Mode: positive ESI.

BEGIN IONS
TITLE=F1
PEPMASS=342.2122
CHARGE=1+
87.045 37 C4H7O2+
89.060 27 C4H9O2+
99.044 100 C5H7O2+
103.039 13 C4H7O3+
113.060 7 C6H9O2+
117.055 18 C5H9O3+
131.070 19 C6H11O3+
133.086 17
157.086 3
161.081 5 C7H13O4+
175.096 4
177.112 3
205.107 3
279.122 4
307.120 7
307.181 3
325.128 5
325.185 11
END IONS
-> Ion C14H32NO8+, likely [M+NH4]+ of C14H28O8; structure open. Confidence 0.97. Eluted at 245 s.
Candidates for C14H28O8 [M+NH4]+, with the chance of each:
  COC(=O)CCOCCOCCOCCOCCOCCO 0.23
  something else 0.77

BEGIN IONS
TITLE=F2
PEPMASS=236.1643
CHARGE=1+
84.081 2
91.055 93 C7H7+
101.060 80 C5H9O2+
144.102 24 C7H14NO2+ (C7H8 lost)
236.164 100 precursor
END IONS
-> The ion is C14H22NO2+. Confidence 0.99. Eluted at 228 s.
Candidates, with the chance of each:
  benzyl-(4-methoxy-4-oxobutyl)-dimethylazanium, COC(=O)CCC[N+](C)(C)Cc1ccccc1 as [M]+ 0.24
  5-(1-phenylpropan-2-ylamino)pentanoic acid, CC(Cc1ccccc1)NCCCCC(=O)O as [M+H]+ 0.05
  something else 0.71

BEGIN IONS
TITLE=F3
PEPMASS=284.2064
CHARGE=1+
75.045 5 C3H7O2+
87.045 10 C4H7O2+
89.060 6 C4H9O2+
103.039 58 C4H7O3+
103.076 100 C5H11O2+
113.060 3
115.076 7 C6H11O2+
117.055 20 C5H9O3+
133.086 14
147.065 4 C6H11O4+
147.101 52 C7H15O3+
163.096 5
173.117 4
191.128 6 C9H19O4+ (C3H11NO2 lost)
209.138 15 C9H21O5+ (C3H9NO lost)
221.138 4
267.143 20
267.179 8 C12H27O6+ (NH3 lost)
END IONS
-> Ion C12H30NO6+, likely [M+NH4]+ of C12H26O6; structure open. Confidence 0.97. Eluted at 200 s.

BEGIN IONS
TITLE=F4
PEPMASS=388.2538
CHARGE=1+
87.045 6 C4H7O2+
89.060 100 C4H9O2+ (piece *CCOCCO)
117.055 2
131.070 2
133.086 71
177.112 18 C8H17O4+ (piece *CCOCCOCCOCCO)
221.138 2
283.175 4
327.201 3
371.227 24 C16H35O9+ (NH3 lost)
END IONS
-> Best structure, with high confidence: Octaethylene glycol, OCCOCCOCCOCCOCCOCCOCCOCCO (C16H34O9, [M+NH4]+). Class: Organooxygen compounds. Confidence 0.91. Eluted at 218 s.
Candidates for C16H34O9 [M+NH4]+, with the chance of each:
  Octaethylene glycol, OCCOCCOCCOCCOCCOCCOCCOCCO 0.91
  something else 0.09

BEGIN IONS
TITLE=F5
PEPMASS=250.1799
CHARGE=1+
91.055 58 C7H7+
158.117 26 C8H16NO2+ (C7H8 lost)
232.096 2
232.133 2
250.180 100 precursor
END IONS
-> Ion C15H24NO2+, likely [M]+ of C15H24NO2; structure open. Confidence 0.91. Eluted at 221 s.
Candidates, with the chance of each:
  C[N+](C)(CCCCCC(=O)O)Cc1ccccc1 as [M]+ (in silico) 0.21
  8-(benzylamino)octanoic acid, O=C(O)CCCCCCCNCc1ccccc1 as [M+H]+ 0.03
  something else 0.76

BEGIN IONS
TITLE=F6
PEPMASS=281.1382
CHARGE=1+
87.045 9 C4H7O2+
89.060 100 C4H9O2+
103.076 21 C5H11O2+
117.055 42 C5H9O3+
129.091 3
135.081 2
147.102 16 C7H15O3+
161.096 2
175.112 3
203.106 3
205.143 2
217.122 4 C14H17O2+ (CH2O2 + H2O lost)
245.117 3
263.129 4 C15H19O4+ (H2O lost)
281.138 7 precursor
END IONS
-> Ion C15H21O5+, likely [M+H]+ of C15H20O5; structure open. Confidence 0.93. Eluted at 249 s.

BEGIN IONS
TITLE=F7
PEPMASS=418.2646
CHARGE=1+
87.045 9 C4H7O2+
89.060 100 C4H9O2+
99.045 3
101.060 28 C5H9O2+
107.071 2
133.086 88
145.086 32 C7H13O3+
151.096 6 C6H15O4+
163.096 4 C7H15O4+
177.112 9 C8H17O4+
189.112 6 C9H17O4+
195.123 9 C8H19O5+
207.123 7 C9H19O5+
239.149 3
251.149 5
295.176 3
313.185 4
401.238 34 C17H37O10+ (NH3 lost)
END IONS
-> Ion C17H40NO10+, likely [M+NH4]+ of C17H36O10; structure open. Class: Glycerolipids. Confidence 1.00. Eluted at 198 s.
Candidates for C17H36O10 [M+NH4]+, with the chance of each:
  OCCOCCOCCOCCOCCOCC(O)COCCOCCO (in silico) 0.08
  OCCOCCOCCOCCOCC(O)COCCOCCOCCO (in silico) 0.07
  something else 0.85

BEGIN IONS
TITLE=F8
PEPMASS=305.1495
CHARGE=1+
109.064 2
110.059 3
122.060 2 C7H8NO+
136.076 5 C8H10NO+
137.060 4 C8H9O2+
164.071 11 C9H10NO2+
196.097 5 C10H14NO3+
214.086 3 C13H12NO2+ (C3H9NO2 lost)
228.102 5 C14H14NO2+ (C2H7NO2 lost)
229.134 3 C14H17N2O+ (C2H4O3 lost)
231.114 3
245.127 2
256.097 5 C15H14NO3+ (CH7NO lost)
273.123 18 C15H17N2O3+ (CH4O lost)
287.101 2
287.138 10
288.123 20 C16H18NO4+ (NH3 lost)
305.150 100 precursor
END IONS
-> The ion is C16H21N2O4+. Confidence 0.98. Eluted at 243 s.

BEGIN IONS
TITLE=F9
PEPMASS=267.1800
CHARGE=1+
75.045 41 C3H7O2+
85.065 5 C5H9O+
87.045 15 C4H7O2+
89.060 16 C4H9O2+
91.040 5 C3H7O3+
97.065 22 C6H9O+
99.081 12 C6H11O+
103.039 63 C4H7O3+
103.076 100 C5H11O2+
113.060 25 C6H9O2+
115.076 49 C6H11O2+
117.055 44 C5H9O3+
131.070 5 C6H11O3+
133.086 49
147.102 32 C7H15O3+
173.117 15 C9H17O3+ (C3H10O3 lost)
191.128 16 C9H19O4+ (C3H8O2 lost)
209.138 6 C9H21O5+ (C3H6O lost)
END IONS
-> The ion is C12H27O6+. Confidence 0.96. Eluted at 199 s.

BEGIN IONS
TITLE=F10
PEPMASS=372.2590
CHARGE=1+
87.045 5 C4H7O2+
89.060 100 C4H9O2+
99.045 5 C5H7O2+
133.086 94
156.102 4 C8H14NO2+
177.112 24 C8H17O4+
195.123 3
221.138 4
239.149 6 C10H23O6+
283.175 5 C12H27O7+ (C4H11NO lost)
291.123 4
310.202 4
319.118 5
326.197 23
327.201 73 C14H31O8+ (C2H7N lost)
337.128 8
355.139 5
372.260 6 precursor
END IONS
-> Ion C16H38NO8+, likely [M+NH4]+ of C16H34O8; structure open. Class: Organooxygen compounds. Confidence 0.94. Eluted at 194 s.
Candidates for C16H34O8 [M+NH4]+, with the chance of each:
  CCOCCOCCOCCOCCOCCOCCOCCO 0.20
  something else 0.80

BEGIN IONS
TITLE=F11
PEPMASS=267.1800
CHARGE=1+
81.071 22 C6H9+
87.045 9 C4H7O2+
89.060 17 C4H9O2+
99.081 19 C6H11O+
103.076 100 C5H11O2+
119.086 6 C9H11+
133.086 8
133.101 6
143.107 30 C8H15O2+
147.102 8 C7H15O3+
161.096 11
175.112 7
189.090 7
203.106 11
221.118 6
231.101 8
231.136 6
249.113 9
END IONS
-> Ion C12H27O6+, likely [M+H]+ of C12H26O6; structure open. Class: Organooxygen compounds. Confidence 0.98. Eluted at 228 s.

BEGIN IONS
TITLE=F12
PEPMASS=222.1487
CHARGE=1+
91.055 27 C7H7+
101.060 3 C5H9O2+
124.076 1 C7H10NO+ (C6H10O lost)
130.086 8 C6H12NO2+ (C7H8 lost)
134.096 2 C9H12N+ (C4H8O2 lost)
148.112 2 C10H14N+ (C3H6O2 lost)
162.055 2
162.091 3 C10H12NO+ (C3H8O lost)
162.128 2 C11H16N+ (C2H4O2 lost)
176.070 1
176.106 2 C11H14NO+ (C2H6O lost)
176.143 4 C12H18N+ (CH2O2 lost)
190.086 3
190.122 2 C12H16NO+ (CH4O lost)
204.065 3
204.101 5
204.138 6 C13H18NO+ (H2O lost)
222.149 100 precursor
END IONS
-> The ion is C13H20NO2+. Confidence 1.00. Eluted at 214 s.

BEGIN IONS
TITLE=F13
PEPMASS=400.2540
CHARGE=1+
87.045 9 C4H7O2+
89.060 31 C4H9O2+
103.039 12 C4H7O3+
103.076 11 C5H11O2+
117.055 100 C5H9O3+
133.086 31
161.081 15 C7H13O4+
177.113 7 C8H17O4+
319.117 6
319.155 7
329.139 6
337.128 6
347.149 12
355.197 29 C15H31O9+ (C2H7N lost)
365.122 13
365.160 14
383.128 10
400.255 15 precursor
END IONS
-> Ion C17H38NO9+, likely [M+NH4]+ of C17H34O9; structure open. Class: Carboxylic acids and derivatives. Confidence 0.96. Eluted at 241 s.
Candidates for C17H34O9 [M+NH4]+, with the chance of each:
  CCOC(=O)CCOCCOCCOCCOCCOCCOCCO 0.44
  CCOCCOCCOCCOCCOCCOCCOCC(=O)OC 0.03
  something else 0.53

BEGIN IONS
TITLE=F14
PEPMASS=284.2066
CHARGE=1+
89.060 6 C4H9O2+
103.076 100 C5H11O2+
133.086 2
143.107 2
147.102 13 C7H15O3+
209.138 3
267.180 16 C12H27O6+ (NH3 lost)
END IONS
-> Ion C12H30NO6+, likely [M+NH4]+ of C12H26O6; structure open. Class: Organooxygen compounds. Confidence 0.99. Eluted at 226 s.
Candidates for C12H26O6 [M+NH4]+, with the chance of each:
  2,5,8,11,14,17-Hexaoxaoctadecane, COCCOCCOCCOCCOCCOC 0.30
  COCCOCCOCCOCCOCCCO 0.13
  COCCOCCOCCOCCOCC(C)O 0.04
  something else 0.53

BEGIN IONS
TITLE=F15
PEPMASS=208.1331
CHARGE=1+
84.960 4
91.055 5 C7H7+
97.065 3 C6H9O+
115.076 9 C6H11O2+ (C6H7N lost)
120.081 2 C8H10N+ (C4H8O2 lost)
121.089 2
134.096 4 C9H12N+ (C3H6O2 lost)
135.104 2
148.075 2 C9H10NO+ (C3H8O lost)
148.112 9 C10H14N+ (C2H4O2 lost)
162.091 3 C10H12NO+ (C2H6O lost)
162.128 4 C11H16N+ (CH2O2 lost)
176.071 2
176.107 18 C11H14NO+ (CH4O lost)
190.033 3
190.086 5
190.122 10 C12H16NO+ (H2O lost)
208.133 100 precursor
END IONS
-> The ion is C12H18NO2+. Confidence 0.99. Eluted at 201 s.

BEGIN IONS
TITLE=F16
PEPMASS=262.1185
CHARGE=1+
86.097 7 C5H12N+
125.024 9
149.035 8 C7H5N2O2+
173.108 4 C11H13N2+ (C2H3NO3 lost)
174.067 2 C9H8N3O+ (C4H8O2 lost)
199.086 4 C12H11N2O+ (CH5NO2 lost)
202.061 11 C10H8N3O2+ (C3H8O lost)
209.118 2
216.113 3 C12H14N3O+ (CH2O2 lost)
216.139 2
217.097 39 C12H13N2O2+ (CH3NO lost)
220.072 22 C10H10N3O3+ (C3H6 lost)
230.116 2
234.124 15 C12H16N3O2+ (CO lost)
244.098 4
244.134 11
245.081 4
262.118 100 precursor
END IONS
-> [M+H]+ of C13H15N3O3. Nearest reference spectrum Imazapyr, CC(C)C1(C)N=C(c2ncccc2C(=O)O)NC1=O; the fit is partial, so an isomer is as likely. Eluted at 231 s.

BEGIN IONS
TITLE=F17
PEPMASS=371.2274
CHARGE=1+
87.045 5 C4H7O2+
89.060 100 C4H9O2+ (piece *CCOCCO)
133.086 56
177.112 11 C8H17O4+ (piece *CCOCCOCCOCCO)
END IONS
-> Best structure, with high confidence: Octaethylene glycol, OCCOCCOCCOCCOCCOCCOCCOCCO (C16H34O9, [M+H]+). Class: Organooxygen compounds. Confidence 0.92. Eluted at 212 s.
Candidates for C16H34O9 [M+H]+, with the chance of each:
  Octaethylene glycol, OCCOCCOCCOCCOCCOCCOCCOCCO 0.92
  something else 0.08

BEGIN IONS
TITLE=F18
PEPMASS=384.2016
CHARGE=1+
83.050 4 C5H7O+
107.086 6 C8H11+
125.060 6 C7H9O2+
125.096 4 C8H13O+
135.081 7
153.091 12 C9H13O2+
168.102 40 C9H14NO2+
181.086 3 C10H13O3+
186.113 52 C9H16NO3+
303.124 4
321.133 5 C17H21O6+ (C2H9NO lost)
331.119 6
331.155 4
338.196 6 C18H28NO5+ (CH2O2 lost)
349.130 11
349.166 4
367.138 10
384.203 100 precursor
END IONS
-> The ion is C19H30NO7+. Confidence 1.00. Eluted at 225 s.

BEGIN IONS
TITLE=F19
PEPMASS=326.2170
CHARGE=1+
87.045 12 C4H7O2+
89.060 100 C4H9O2+
103.039 6 C4H7O3+
115.076 7 C6H11O2+
133.086 74
177.112 10 C8H17O4+
203.107 7
231.102 8
245.117 12
249.111 6
263.130 8
273.112 14
291.122 27
308.152 10
308.187 8
309.097 6
309.133 21
326.214 30 precursor
END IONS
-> Ion C14H32NO7+, likely [M+NH4]+ of C14H28O7; structure open. Confidence 0.92. Eluted at 237 s.
Candidates, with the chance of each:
  21-Crown-7, C1COCCOCCOCCOCCOCCOCCO1 as [M+NH4]+ 0.17
  C=COCCOCCOCCOCCOCCOCCO as [M+NH4]+ 0.10
  NCCOCCOCCOCCOCCOCCOCCO as [M+H]+ 0.04
  something else 0.69

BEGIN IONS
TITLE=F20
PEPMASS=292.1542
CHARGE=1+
91.055 2 C7H7+
109.065 2 C7H9O+
128.071 2 C6H10NO2+
204.101 2 C12H14NO2+ (C4H8O2 lost)
214.123 3 C14H16NO+ (C2H6O3 lost)
218.117 2 C13H16NO2+ (C3H6O2 lost)
228.102 2 C14H14NO2+ (C2H8O2 lost)
232.133 4 C14H18NO2+ (C2H4O2 lost)
239.128 2 C13H19O4+ (C3H3N lost)
246.114 2
246.148 4 C15H20NO2+ (CH2O2 lost)
257.101 2
260.103 2
260.128 5 C15H18NO3+ (CH4O lost)
274.111 5
274.145 11 C16H20NO3+ (H2O lost)
274.181 2
292.155 100 precursor
END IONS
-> The ion is C16H22NO4+. Confidence 0.92. Eluted at 190 s.

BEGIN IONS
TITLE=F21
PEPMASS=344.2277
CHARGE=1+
87.045 4
89.060 100 C4H9O2+ (piece *CCOCCO)
117.055 2
133.086 73
177.112 15 C8H17O4+ (piece *CCOCCOCCOCCO)
221.138 3
239.149 4
283.175 3
327.201 32 C14H31O8+ (NH3 lost)
END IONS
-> Best structure, with high confidence: heptaethylene glycol, OCCOCCOCCOCCOCCOCCOCCO (C14H30O8, [M+NH4]+). Class: Organooxygen compounds. Confidence 0.96. Eluted at 200 s.
Candidates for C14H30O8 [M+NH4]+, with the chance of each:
  heptaethylene glycol, OCCOCCOCCOCCOCCOCCOCCO 0.96
  something else 0.04

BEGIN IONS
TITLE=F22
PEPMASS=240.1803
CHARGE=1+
89.060 4 C4H9O2+ (piece *COCCOC)
103.076 100 C5H11O2+ (piece *CCOCCOC)
133.086 3
147.102 19 C7H15O3+ (piece *CCOCCOCCOC)
222.111 3
223.154 16 C10H23O5+ (NH3 lost)
END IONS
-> Best structure, with high confidence: Tetraglyme, COCCOCCOCCOCCOC (C10H22O5, [M+NH4]+). Class: Organooxygen compounds. Confidence 0.97. Eluted at 221 s.
Candidates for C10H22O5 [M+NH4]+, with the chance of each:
  Tetraglyme, COCCOCCOCCOCCOC 0.97
  something else 0.03

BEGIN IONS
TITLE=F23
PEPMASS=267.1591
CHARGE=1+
99.045 31 C5H7O2+
119.086 31 C9H11+
123.081 30 C8H11O+
133.101 30
135.081 38
145.101 40 C11H13+
161.096 48 C11H13O+
171.117 41 C13H15+ (C2H8O4 lost)
179.106 35 C11H15O2+ (C4H8O2 lost)
185.133 38 C14H17+ (CH6O4 lost)
189.127 62 C13H17O+ (C2H6O3 lost)
191.107 37 C12H15O2+ (C3H8O2 lost)
203.107 38 C13H15O2+ (C2H8O2 lost)
203.143 43 C14H19O+ (CH2O2 + H2O lost)
221.116 31 C13H17O3+ (C2H6O lost)
231.138 100 C15H19O2+ (2 H2O lost)
249.112 36
249.149 95 C15H21O3+ (H2O lost)
END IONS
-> The ion is C15H23O4+. Confidence 1.00. Eluted at 256 s.

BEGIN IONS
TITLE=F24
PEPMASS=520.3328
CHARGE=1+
87.045 10 C4H7O2+
89.060 100 C4H9O2+ (piece *CCOCCO)
131.070 3 C6H11O3+
133.086 67
177.112 16 C8H17O4+ (piece *CCOCCOCCOCCO)
198.136 2
212.118 6
221.138 3 C10H21O5+ (piece *CCOCCOCCOCCOCCO)
503.306 8 C22H47O12+ (NH3 lost)
END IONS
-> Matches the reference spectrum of undecaethylene glycol. Formula C22H46O12, ion [M+NH4]+, structure OCCOCCOCCOCCOCCOCCOCCOCCOCCOCCOCCO. Stereochemistry is not determined. (Organic oxygen compounds > Organooxygen compounds). Eluted at 260 s.

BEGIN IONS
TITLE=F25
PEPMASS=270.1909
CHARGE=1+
89.060 64 C4H9O2+
103.076 100 C5H11O2+ (piece *CCOCCOC)
133.086 46
147.101 29 C7H15O3+ (piece *CCOCCOCCOC)
165.112 3
177.112 8 C8H17O4+ (C3H11NO2 lost)
209.138 4
253.164 65 C11H25O6+ (NH3 lost)
END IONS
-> Best structure, with high confidence: 2,5,8,11,14-Pentaoxahexadecan-16-ol, COCCOCCOCCOCCOCCO (C11H24O6, [M+NH4]+). Class: Organooxygen compounds. Confidence 0.95. Eluted at 203 s.
Candidates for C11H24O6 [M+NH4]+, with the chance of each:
  2,5,8,11,14-Pentaoxahexadecan-16-ol, COCCOCCOCCOCCOCCO 0.95
  something else 0.05

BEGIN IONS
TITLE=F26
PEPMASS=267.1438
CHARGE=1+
75.045 27 C3H7O2+
85.065 4
87.045 13 C4H7O2+
89.060 13 C4H9O2+
91.039 3
97.065 15 C6H9O+
99.081 9 C6H11O+
103.039 63 C4H7O3+
103.076 100 C5H11O2+
113.060 17 C6H9O2+
115.076 34 C6H11O2+
117.055 42 C5H9O3+
131.070 4
133.086 34
147.102 31 C7H15O3+
173.117 11 C9H17O3+ (C2H6O4 lost)
191.128 11 C9H19O4+ (C2H4O3 lost)
209.138 5 C9H21O5+ (C2H2O2 lost)
END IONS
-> Ion C11H23O7+, likely [M+H]+ of C11H22O7; structure open. Class: Carboxylic acids and derivatives. Confidence 0.96. Eluted at 198 s.

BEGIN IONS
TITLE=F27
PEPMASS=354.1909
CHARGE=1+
99.044 3 C5H7O2+
101.060 3 C5H9O2+
120.081 8 C8H10N+
138.091 15 C8H12NO+
231.102 3
245.117 2 C15H17O3+
273.113 4 C16H17O4+ (C2H11NO2 lost)
277.109 3
291.124 5
301.108 4
301.145 4
319.119 10
319.155 5 C18H23O5+ (H2O + NH3 lost)
336.146 4
336.183 7
337.130 12
337.166 3 C18H25O6+ (NH3 lost)
354.193 100 precursor
END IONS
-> Ion C18H28NO6+, likely [M+H]+ of C18H27NO6; structure open. Confidence 0.93. Eluted at 242 s.

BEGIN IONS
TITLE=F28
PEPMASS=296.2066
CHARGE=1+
87.045 8 C4H7O2+
89.060 48 C4H9O2+
91.055 7 C7H7+
97.065 21 C6H9O+
98.097 6
101.060 100 C5H9O2+
115.076 83 C6H11O2+
116.071 8
129.091 4
145.086 14 C7H13O3+
147.102 7 C7H15O3+
158.118 7 C8H16NO2+
243.159 6 C13H23O4+ (2 H2O + NH3 lost)
261.112 4
261.170 6 C13H25O5+ (H2O + NH3 lost)
278.140 6
278.176 5
279.122 6
END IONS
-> Ion C13H30NO6+, likely [M+NH4]+ of C13H26O6; structure open. Confidence 0.92. Eluted at 242 s.

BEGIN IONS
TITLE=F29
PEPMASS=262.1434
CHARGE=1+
128.071 1 C6H10NO2+
146.096 2 C10H12N+
174.091 1 C11H12NO+ (C4H8O2 lost)
188.106 1
198.128 1 C14H16N+ (CH2O2 + H2O lost)
202.084 1
202.122 2 C13H16NO+ (C2H4O2 lost)
209.117 2 C12H17O3+ (C3H3N lost)
216.101 2
216.138 3 C14H18NO+ (CH2O2 lost)
227.127 2
230.093 2 C14H14O3+•
230.118 2 C14H16NO2+ (CH4O lost)
234.111 1
244.098 2
244.110 2
244.133 17 C15H18NO2+ (H2O lost)
262.144 100 precursor
END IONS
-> The ion is C15H20NO3+. Confidence 0.98. Eluted at 196 s.

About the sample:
Source given for the study: environmental samples
Mass spectrometer: Q Exactive
Preparation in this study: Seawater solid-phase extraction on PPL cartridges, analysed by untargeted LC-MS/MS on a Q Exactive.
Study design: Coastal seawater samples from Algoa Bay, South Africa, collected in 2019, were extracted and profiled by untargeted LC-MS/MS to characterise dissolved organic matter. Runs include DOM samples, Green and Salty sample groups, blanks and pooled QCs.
Material: coastal sea water DOM
Extract: PPL solid-phase extraction
Title: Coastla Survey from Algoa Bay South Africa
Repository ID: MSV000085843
